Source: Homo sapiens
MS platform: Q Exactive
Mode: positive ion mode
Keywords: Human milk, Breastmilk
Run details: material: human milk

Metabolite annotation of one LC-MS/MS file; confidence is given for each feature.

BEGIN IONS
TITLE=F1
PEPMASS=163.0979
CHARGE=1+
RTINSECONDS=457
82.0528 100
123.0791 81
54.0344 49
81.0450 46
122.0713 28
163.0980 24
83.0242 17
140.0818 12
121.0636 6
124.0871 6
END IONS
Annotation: Composition C8H11N4+; not identified further.

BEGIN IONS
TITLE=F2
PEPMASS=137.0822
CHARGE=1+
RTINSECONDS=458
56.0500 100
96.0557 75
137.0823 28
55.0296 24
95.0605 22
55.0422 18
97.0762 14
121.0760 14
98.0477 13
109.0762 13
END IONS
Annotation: Composition C6H9N4+; not identified further.

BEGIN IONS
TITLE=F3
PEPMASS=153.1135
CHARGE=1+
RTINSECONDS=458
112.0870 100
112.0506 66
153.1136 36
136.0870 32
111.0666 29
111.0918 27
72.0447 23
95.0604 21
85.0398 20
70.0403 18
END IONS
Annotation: Composition C7H13N4+; not identified further.

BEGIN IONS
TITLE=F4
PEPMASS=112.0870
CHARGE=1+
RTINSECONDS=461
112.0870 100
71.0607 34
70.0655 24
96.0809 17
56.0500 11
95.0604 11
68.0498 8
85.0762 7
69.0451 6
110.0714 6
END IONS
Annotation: Composition C5H10N3+; not identified further.

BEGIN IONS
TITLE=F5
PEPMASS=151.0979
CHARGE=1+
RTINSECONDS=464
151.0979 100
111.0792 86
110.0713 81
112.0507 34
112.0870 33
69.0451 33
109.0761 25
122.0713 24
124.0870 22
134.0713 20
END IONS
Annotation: Composition C7H11N4+; not identified further.

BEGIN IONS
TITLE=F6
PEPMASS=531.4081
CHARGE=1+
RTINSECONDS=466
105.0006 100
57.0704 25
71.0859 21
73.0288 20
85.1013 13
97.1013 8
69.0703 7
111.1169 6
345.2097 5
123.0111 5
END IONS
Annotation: [M+H]+ of C30H58O5S; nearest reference C(CCCC)CCCCCCCOC(=O)CCSCCC(=O)OCCCCCCC(O)CCCCC, or a close isomer. Branching and double-bond position are not determined by this spectrum.

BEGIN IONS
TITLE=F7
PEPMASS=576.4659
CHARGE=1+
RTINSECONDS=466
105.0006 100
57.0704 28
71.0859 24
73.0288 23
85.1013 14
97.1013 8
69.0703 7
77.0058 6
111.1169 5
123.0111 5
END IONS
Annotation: C32H66NO5S+; most likely C32H62O5S as [M+NH4]+. No structure assigned.
Structure candidates for C32H62O5S [M+NH4]+, most likely first: CCCCCCCCCCCCCCOC(=O)CCS(=O)CCC(=O)OCCCCCCCCCCCC (in silico), p=0.20; none of these, p=0.80

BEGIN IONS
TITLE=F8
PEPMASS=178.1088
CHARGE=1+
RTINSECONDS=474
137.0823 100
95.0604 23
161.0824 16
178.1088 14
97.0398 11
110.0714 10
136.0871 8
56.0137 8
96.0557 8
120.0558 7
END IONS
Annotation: Composition C8H12N5+; not identified further.

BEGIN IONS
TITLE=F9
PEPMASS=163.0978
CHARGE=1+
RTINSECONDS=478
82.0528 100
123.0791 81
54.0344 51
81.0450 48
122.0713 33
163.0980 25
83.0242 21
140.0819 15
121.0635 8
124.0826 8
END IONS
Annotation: Composition C8H11N4+; not identified further.

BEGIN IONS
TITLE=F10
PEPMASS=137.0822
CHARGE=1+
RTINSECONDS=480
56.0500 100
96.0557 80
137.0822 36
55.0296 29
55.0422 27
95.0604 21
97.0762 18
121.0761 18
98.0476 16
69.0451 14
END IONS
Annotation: Composition C6H9N4+; not identified further.

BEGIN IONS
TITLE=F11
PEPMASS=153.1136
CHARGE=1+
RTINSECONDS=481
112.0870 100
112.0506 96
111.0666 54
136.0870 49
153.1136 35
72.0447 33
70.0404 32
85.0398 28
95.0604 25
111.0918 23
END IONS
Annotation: Composition C7H13N4+; not identified further.

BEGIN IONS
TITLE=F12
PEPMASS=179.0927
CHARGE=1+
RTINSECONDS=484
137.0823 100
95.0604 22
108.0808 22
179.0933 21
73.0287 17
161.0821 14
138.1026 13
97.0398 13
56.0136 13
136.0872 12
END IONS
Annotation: Tentative composition C8H11N4O+.
